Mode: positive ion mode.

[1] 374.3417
Major (20-100%): m/z 374.3413 [precursor]
Minor (0-20%): m/z 114.1278 [C7H16N+] / 85.1013 [C6H13+] / 261.2214 [C18H29O+] / 135.0805 [C9H11O+] / 126.1278 [C8H16N+] / 166.1227 [C10H16NO+] / 292.2639 [C19H34NO+] / 248.2013 [C16H26NO+] / 163.1118 [C11H15O+] / 356.3315 [C25H42N+] / 83.0857 [C6H11+] / 177.1275 [C12H17O+]
ID: Ion C25H44NO+, likely [M+H]+ of C25H43NO; structure open. Estimated probability 0.94. Retention 592 s.

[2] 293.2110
Major (20-100%): m/z 293.2111 [precursor] / 275.2005 [C18H27O2+] / 257.1899 [C18H25O+] / 247.2057 [C17H27O+] / 177.1273 [C12H17O+] / 131.0855 [C10H11+] / 163.1117 [C11H15O+] / 201.1273
Minor (0-20%): m/z 135.0804 [C9H11O+] / 219.1380 [C14H19O2+] / 191.1430 [C13H19O+] / 179.1430 [C12H19O+] / 193.1223 [C12H17O2+] / 229.1952 [C17H25+] / 159.1168 [C12H15+] / 173.1325 [C13H17+] / 81.0700 [C6H9+] / 107.0855 [C8H11+]
ID: Ion C18H29O3+, likely [M+H]+ of C18H28O3; structure open. Estimated probability 0.83. Retention 596 s.
Candidates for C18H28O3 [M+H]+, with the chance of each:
8-[3-oxo-2-[(E)-pent-2-enyl]cyclopenten-1-yl]octanoic acid, CCC=CCC1=C(CCCCCCCC(=O)O)CCC1=O, p=30%
10-OPDA, CCC=CCC1C=CC(=O)C1CCCCCCCC(=O)O, p=9%
not listed, p=61%

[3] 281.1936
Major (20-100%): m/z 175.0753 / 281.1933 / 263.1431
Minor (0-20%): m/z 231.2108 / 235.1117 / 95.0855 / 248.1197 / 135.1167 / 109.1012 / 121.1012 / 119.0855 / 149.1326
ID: No annotation. Retention 622 s.

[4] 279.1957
Major (20-100%): m/z 247.1687 [C16H23O2+] / 145.1009 [C11H13+] / 201.1633 [C15H21+] / 159.1165 [C12H15+] / 191.1062 [C12H15O2+]
Minor (0-20%): m/z 205.1218 [C13H17O2+] / 219.1739 [C15H23O+] / 131.0852 [C10H11+] / 119.0852 [C9H11+] / 163.1113 [C11H15O+] / 173.1321 / 279.1983 [precursor] / 133.1008
ID: Ion formula C17H27O3+; adduct and structure open. Estimated probability 1.00. Retention 624 s.

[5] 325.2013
Major (20-100%): m/z 129.0546 [C6H9O3+] / 101.0597 [C5H9O2+] / 261.1486 [C16H21O3+] / 233.1537 [C15H21O2+]
Minor (0-20%): m/z 109.0648 [C7H9O+] / 293.1748 [C17H25O4+] / 191.1066 [C12H15O2+] / 165.1274 [C11H17O+] / 237.1121 [C13H17O4+] / 265.1799 [C16H25O3+] / 137.0597 [C8H9O2+] / 127.0390 / 205.0859
ID: Ion C18H29O5+, likely [M+H]+ of C18H28O5; structure open. Estimated probability 0.90. Retention 629 s.

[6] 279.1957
Major (20-100%): m/z 247.1694 [C16H23O2+] / 201.1638 [C15H21+] / 145.1012 [C11H13+] / 159.1169 [C12H15+]
Minor (0-20%): m/z 191.1064 [C12H15O2+] / 205.1223 [C13H17O2+] / 219.1744 [C15H23O+] / 149.0235 / 177.0733 / 279.1995 / 131.0855 [C10H11+] / 163.1118 [C11H15O+] / 163.0577 / 119.0856 / 149.0417 / 107.0856
ID: Ion formula C17H27O3+; adduct and structure open. Estimated probability 1.00. Retention 630 s.

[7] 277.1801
Major (20-100%): m/z 277.1804 [precursor] / 235.1694 [C15H23O2+]
Minor (0-20%): m/z 179.1068 [C11H15O2+] / 245.1537 [C16H21O2+] / 217.1588 / 149.0232
ID: Ion formula C17H25O3+; adduct and structure open. Estimated probability 0.99. Retention 632 s.

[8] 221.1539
Major (20-100%): m/z 221.1536 [precursor] / 193.1586 [C13H21O+] / 165.0909 [C10H13O2+] / 153.0909 [C9H13O2+]
Minor (0-20%): m/z 203.1430 [C14H19O+] / 107.0855 [C8H11+] / 179.1429 [C12H19O+] / 147.0804 [C10H11O+] / 119.0855 [C9H11+] / 185.1324 [C14H17+] / 109.1011 [C8H13+] / 95.0855 [C7H11+] / 137.0960 [C9H13O+] / 135.0804 [C9H11O+] / 163.1117 [C11H15O+] / 123.0803 [C8H11O+] / 170.1088 / 135.1167 [C10H15+]
ID: Ion formula C14H21O2+; adduct and structure open. Estimated probability 1.00. Retention 634 s.

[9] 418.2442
Major (20-100%): m/z 201.1122 [C10H17O4+] / 129.0547 [C6H9O3+] / 111.0441 [C6H7O2+] / 147.0653 [C6H11O4+] / 401.2174 [C20H33O8+] / 183.1017 [C10H15O3+]
Minor (0-20%): m/z 101.0598 [C5H9O2+] / 329.1601 [C16H25O7+] / 255.1588 [C14H23O4+] / 83.0492 / 95.0857 / 109.1013 / 81.0700 / 311.1494
ID: Ion formula C20H36NO8+; adduct and structure open. Estimated probability 1.00. Retention 634 s.

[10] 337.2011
Major (20-100%): m/z 221.1174 [C13H17O3+] / 263.1644 [C16H23O3+] / 219.1381 [C14H19O2+] / 305.1758 [C18H25O4+] / 85.0650 [C5H9O+] / 135.0804 [C9H11O+] / 179.1068 [C11H15O2+] / 203.1069 [C13H15O2+]
Minor (0-20%): m/z 245.1540 [C16H21O2+] / 287.1651 [C18H23O3+] / 296.2126 / 175.1120 [C12H15O+] / 133.1014 [C10H13+] / 161.0963 [C11H13O+] / 225.1105 / 193.1226 [C12H17O2+] / 157.1013 [C12H13+] / 95.0856 [C7H11+]
ID: Ion formula probably C19H29O5+. Estimated probability 0.89. Retention 637 s.

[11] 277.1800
Major (20-100%): m/z 245.1538 [C16H21O2+] / 217.1590 [C15H21O+] / 277.1795 [precursor] / 189.0911 [C12H13O2+] / 161.0962 [C11H13O+]
Minor (0-20%): m/z 203.1067 [C13H15O2+] / 203.1431 [C14H19O+] / 175.1118 [C12H15O+] / 185.1326 [C14H17+] / 227.1434 [C16H19O+] / 235.1692 [C15H23O2+] / 199.1480 [C15H19+] / 145.1012 [C11H13+] / 119.0856 [C9H11+] / 133.1012 [C10H13+] / 157.1014 [C12H13+] / 143.0857 [C11H11+] / 121.1012 [C9H13+]
ID: Ion formula C17H25O3+; adduct and structure open. Estimated probability 1.00. Retention 638 s.

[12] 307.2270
Major (20-100%): m/z 275.2008 [C18H27O2+] / 247.2057 [C17H27O+] / 257.1902 [C18H25O+] / 177.1275 [C12H17O+] / 95.0855 [C7H11+] / 173.1326 [C13H17+] / 159.1169 [C12H15+] / 81.0701 [C6H9+] / 201.1274 / 179.1431 [C12H19O+] / 163.1118 [C11H15O+] / 257.2265 / 119.0856 [C9H11+] / 107.0855 [C8H11+] / 135.0805 [C9H11O+] / 229.1952 [C17H25+] / 191.1430 [C13H19O+] / 121.1012 [C9H13+]
ID: Ion formula C19H31O3+; adduct and structure open. Estimated probability 1.00. Retention 640 s.

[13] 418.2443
Major (20-100%): m/z 201.1121 [C10H17O4+] / 129.0546 [C6H9O3+] / 111.0441 [C6H7O2+] / 147.0652 [C6H11O4+] / 401.2173 [C20H33O8+] / 183.1016 [C10H15O3+]
Minor (0-20%): m/z 101.0598 [C5H9O2+] / 329.1597 [C16H25O7+] / 255.1589 [C14H23O4+] / 83.0492 [C5H7O+] / 311.1492 / 95.0856
ID: Ion formula C20H36NO8+; adduct and structure open. Estimated probability 1.00. Retention 641 s.

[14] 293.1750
Major (20-100%): m/z 129.0545 [C6H9O3+] / 101.0597 [C5H9O2+] / 261.1485 [C16H21O3+] / 233.1535 [C15H21O2+]
Minor (0-20%): m/z 191.1064 [C12H15O2+]
ID: Ion C17H25O4+, likely [M+H]+ of C17H24O4; structure open. Estimated probability 1.00. Retention 642 s.
Candidates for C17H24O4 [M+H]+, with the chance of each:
COC(=O)CCCC(=O)c1cc(C(C)C)c(OC)cc1C, p=11%
methyl 5-(4-ethoxy-2,3,6-trimethylphenyl)-5-oxopentanoate, CCOc1cc(C)c(C(=O)CCCC(=O)OC)c(C)c1C, p=6%
not listed, p=83%

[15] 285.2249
Major (20-100%): m/z 285.2245 [precursor]
Minor (0-20%): m/z 95.0856 [C7H11+] / 109.1012 [C8H13+] / 83.0857 [C6H11+] / 81.0701 [C6H9+] / 123.1168 [C9H15+] / 97.1012 [C7H13+] / 111.1168 [C8H15+] / 77.0058 [C2H5OS+] / 137.1326 [C10H17+] / 147.0840 [C7H15OS+] / 91.0213 [C3H7OS+] / 133.0683 [C6H13OS+] / 151.1484 [C11H19+] / 235.2424 [C17H31+] / 105.0370 [C4H9OS+] / 125.1326 [C9H17+] / 161.0994 [C8H17OS+]
ID: Ion C17H33OS+, likely [M+H]+ of C17H32OS; structure open. Estimated probability 0.91. Retention 647 s.

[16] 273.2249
Major (20-100%): m/z 273.2246 [precursor]
Minor (0-20%): m/z 83.0857 [C6H11+] / 97.1013 [C7H13+] / 77.0058 [C2H5OS+] / 87.0265 [C4H7S+] / 111.1169 [C8H15+] / 81.0700 [C6H9+] / 95.0855 [C7H11+] / 85.1013 [C6H13+] / 91.0213 [C3H7OS+] / 147.0839 [C7H15OS+] / 161.0997 [C8H17OS+] / 133.0682 [C6H13OS+] / 109.1012 [C8H13+] / 119.0527 [C5H11OS+] / 115.0578 [C6H11S+] / 105.0371 [C4H9OS+] / 129.0733 [C7H13S+]
ID: Ion C16H33OS+, likely [M+H]+ of C16H32OS; structure open. Estimated probability 0.90. Retention 651 s.

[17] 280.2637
Major (20-100%): m/z 263.2372 [C18H31O+] / 95.0856 [C7H11+] / 81.0701 [C6H9+] / 245.2266 [C18H29+] / 280.2636 [precursor] / 109.1013 [C8H13+] / 83.0857 [C6H11+] / 97.1013 [C7H13+] / 123.1169 [C9H15+] / 121.1013 [C9H13+] / 133.1013 [C10H13+] / 135.1169 [C10H15+] / 147.1169 [C11H15+] / 107.0856 [C8H11+] / 161.1326 / 163.1483 [C12H19+] / 149.1327 [C11H17+] / 93.0700 [C7H9+]
ID: Ion formula C18H34NO+; adduct and structure open. Estimated probability 0.99. Retention 658 s.

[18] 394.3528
Major (20-100%): m/z 89.0598 / 195.1228 [C8H19O5+] / 133.0860 / 377.3266 [C21H45O5+] / 85.1013 [C6H13+]
Minor (0-20%): m/z 177.1122 / 394.3517 [precursor] / 151.0965 [C6H15O4+] / 107.0704 [C4H11O3+] / 321.2244
ID: Ion C21H48NO5+, likely [M+NH4]+ of C21H44O5; structure open. Estimated probability 0.95. Retention 662 s.
Candidates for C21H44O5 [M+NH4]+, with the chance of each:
2-[2-[2-(2-tridecoxyethoxy)ethoxy]ethoxy]ethanol, CCCCCCCCCCCCCOCCOCCOCCOCCO, p=13%
2-[2-[2-(2-tridecan-7-yloxyethoxy)ethoxy]ethoxy]ethanol, CCCCCCC(CCCCCC)OCCOCCOCCOCCO, p=6%
CCCCCCCCCCCC(C)OCCOCCOCCOCCO (in silico), p=4%
not listed, p=77%

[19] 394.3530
Major (20-100%): m/z 195.1228 [C8H19O5+] / 89.0598 / 133.0860
Minor (0-20%): m/z 151.0966 [C6H15O4+] / 177.1122 / 107.0703 [C4H11O3+] / 85.1013 [C6H13+] / 377.3268
ID: Ion C21H48NO5+, likely [M+NH4]+ of C21H44O5; structure open. Estimated probability 0.98. Retention 668 s.
Candidates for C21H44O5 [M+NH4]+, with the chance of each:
2-[2-[2-(2-tridecoxyethoxy)ethoxy]ethoxy]ethanol, CCCCCCCCCCCCCOCCOCCOCCOCCO, p=13%
2-[2-[2-(2-tridecan-7-yloxyethoxy)ethoxy]ethoxy]ethanol, CCCCCCC(CCCCCC)OCCOCCOCCOCCO, p=6%
CCCCCCCCCCCC(C)OCCOCCOCCOCCO (in silico), p=4%
not listed, p=77%

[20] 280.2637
Major (20-100%): m/z 95.0856 [C7H11+] / 81.0701 [C6H9+] / 263.2371 [C18H31O+] / 245.2265 [C18H29+] / 109.1013 [C8H13+] / 280.2639 [precursor] / 83.0857 [C6H11+] / 97.1013 [C7H13+] / 123.1168 [C9H15+] / 133.1012 [C10H13+] / 147.1169 [C11H15+] / 121.1012 [C9H13+] / 119.0856 [C9H11+] / 93.0699 [C7H9+] / 107.0855 [C8H11+] / 135.1168 [C10H15+] / 161.1326
Minor (0-20%): m/z 149.1327 [C11H17+]
ID: Ion formula C18H34NO+; adduct and structure open. Estimated probability 0.99. Retention 671 s.

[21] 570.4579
Major (20-100%): m/z 89.0598 [C4H9O2+] / 133.0860 [C6H13O3+] / 371.2278 [C16H35O9+]
Minor (0-20%): m/z 177.1123 [C8H17O4+] / 85.1014 [C6H13+] / 87.0442 [C4H7O2+] / 93.0699 [C7H9+] / 283.1753 / 570.4543 [precursor] / 327.2038
ID: Ion C29H64NO9+, likely [M+NH4]+ of C29H60O9; structure open. Estimated probability 0.94. Retention 672 s.
Candidates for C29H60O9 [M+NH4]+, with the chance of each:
CCCCCCCCCCCC(C)OCCOCCOCCOCCOCCOCCOCCOCCO, p=26%
CCCCCCCCCCCCCOCCOCCOCCOCCOCCOCCOCCOCCO, p=14%
CCCCCCCCCCC(CC)OCCOCCOCCOCCOCCOCCOCCOCCO (in silico), p=4%
CCCCCCC(CCCCCC)OCCOCCOCCOCCOCCOCCOCCOCCO (in silico), p=3%
not listed, p=53%

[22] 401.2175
Major (20-100%): m/z 201.1122 [C10H17O4+] / 129.0547 [C6H9O3+] / 111.0441 [C6H7O2+] / 147.0653 [C6H11O4+] / 101.0598 [C5H9O2+] / 183.1018 [C10H15O3+]
Minor (0-20%): m/z 83.0492 [C5H7O+] / 255.1584 [C14H23O4+] / 401.2160 [precursor] / 329.1601 [C16H25O7+] / 85.0286 / 338.3421
ID: Ion formula C20H33O8+; adduct and structure open. Likely class: Carboxylic acids and derivatives. Estimated probability 1.00. Retention 673 s.

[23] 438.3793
Major (20-100%): m/z 89.0598 / 133.0860 / 239.1491 [C10H23O6+]
Minor (0-20%): m/z 177.1122 / 421.3536 [C23H49O6+] / 151.0965 [C6H15O4+] / 85.1014 [C6H13+] / 195.1229 [C8H19O5+] / 329.2478 / 361.2747
ID: Ion C23H52NO6+, likely [M+NH4]+ of C23H48O6; structure open. Estimated probability 0.97. Retention 674 s.
Candidates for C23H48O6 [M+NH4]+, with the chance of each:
2-[2-[2-[2-(2-tridecoxyethoxy)ethoxy]ethoxy]ethoxy]ethanol, CCCCCCCCCCCCCOCCOCCOCCOCCOCCO, p=30%
not listed, p=70%

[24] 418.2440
Major (20-100%): m/z 201.1122 [C10H17O4+] / 129.0547 [C6H9O3+] / 111.0441 [C6H7O2+] / 401.2171 [C20H33O8+] / 183.1017 [C10H15O3+] / 147.0652 [C6H11O4+]
Minor (0-20%): m/z 101.0598 [C5H9O2+] / 329.1603 / 255.1592 [C14H23O4+] / 311.1494 / 83.0492 [C5H7O+]
ID: [M+NH4]+ of C20H32O8. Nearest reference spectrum (AA-BD)2 cylic, C1CCC(=O)OCCCCOC(=O)CCCCC(=O)OCCCCOC(=O)C1; the fit is partial, so an isomer is as likely. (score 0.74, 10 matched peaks). Retention 675 s.

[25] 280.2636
Major (20-100%): m/z 95.0856 [C7H11+] / 81.0701 [C6H9+] / 245.2265 [C18H29+] / 109.1012 [C8H13+] / 263.2372 [C18H31O+] / 83.0857 [C6H11+] / 280.2639 [precursor] / 133.1012 [C10H13+] / 97.1013 [C7H13+] / 123.1169 [C9H15+] / 121.1012 [C9H13+] / 147.1168 [C11H15+] / 119.0855 [C9H11+] / 93.0700 [C7H9+] / 161.1325 / 107.0855 [C8H11+]
Minor (0-20%): m/z 135.1169 [C10H15+] / 149.1326 [C11H17+]
ID: Ion formula C18H34NO+; adduct and structure open. Estimated probability 0.99. Retention 678 s.

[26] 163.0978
Major (20-100%): m/z 122.0713 [C6H8N3+] / 163.0979 [precursor] / 136.0870 [C7H10N3+] / 123.0791 [C6H9N3+•] / 81.0449 [C4H5N2+] / 82.0527
Minor (0-20%): m/z 97.0761 [C5H9N2+] / 140.0819 / 95.0604 [C5H7N2+] / 121.0760
ID: Ion formula C8H11N4+; adduct and structure open. Estimated probability 1.00. Retention 683 s.

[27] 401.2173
Major (20-100%): m/z 201.1122 [C10H17O4+] / 129.0547 [C6H9O3+] / 111.0441 [C6H7O2+] / 147.0652 [C6H11O4+] / 101.0598 [C5H9O2+] / 183.1017 [C10H15O3+]
Minor (0-20%): m/z 83.0493 [C5H7O+] / 255.1590 [C14H23O4+] / 329.1606 [C16H25O7+] / 85.0288
ID: Ion formula C20H33O8+; adduct and structure open. Likely class: Carboxylic acids and derivatives. Estimated probability 1.00. Retention 684 s.

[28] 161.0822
Major (20-100%): m/z 121.0635 [C6H7N3+•] / 161.0824 [precursor] / 120.0557 [C6H6N3+]
Minor (0-20%): m/z 93.0448 [C5H5N2+] / 138.0663 / 79.0293 [C4H3N2+] / 134.0714 [C7H8N3+] / 96.0443 / 119.0604 / 95.0605 / 107.0603
ID: Ion formula C8H9N4+; adduct and structure open. Estimated probability 1.00. Retention 684 s.

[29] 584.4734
Major (20-100%): m/z 89.0598 [C4H9O2+] / 133.0861 [C6H13O3+]
Minor (0-20%): m/z 177.1121 [C8H17O4+] / 371.2272 [C16H35O9+] / 85.1014 [C6H13+] / 567.4494 / 87.0441 [C4H7O2+] / 117.0911 / 285.2796 / 97.1012 / 83.0856
ID: Ion C30H66NO9+, likely [M+NH4]+ of C30H62O9; structure open. Likely class: Organooxygen compounds. Estimated probability 0.99. Retention 685 s.
Candidates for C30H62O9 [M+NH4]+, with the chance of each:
CCCCCCCCCCCCCCOCCOCCOCCOCCOCCOCCOCCOCCO, p=62%
not listed, p=38%

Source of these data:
Source given for the study: environmental samples
Acquired on: Q Exactive
Study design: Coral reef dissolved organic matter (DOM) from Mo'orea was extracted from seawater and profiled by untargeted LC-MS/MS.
Setting: coral reef, Mo'orea
Method: Q Exactive LC-MS/MS, PPL extract
Material: seawater DOM (PPL extract)
Dataset: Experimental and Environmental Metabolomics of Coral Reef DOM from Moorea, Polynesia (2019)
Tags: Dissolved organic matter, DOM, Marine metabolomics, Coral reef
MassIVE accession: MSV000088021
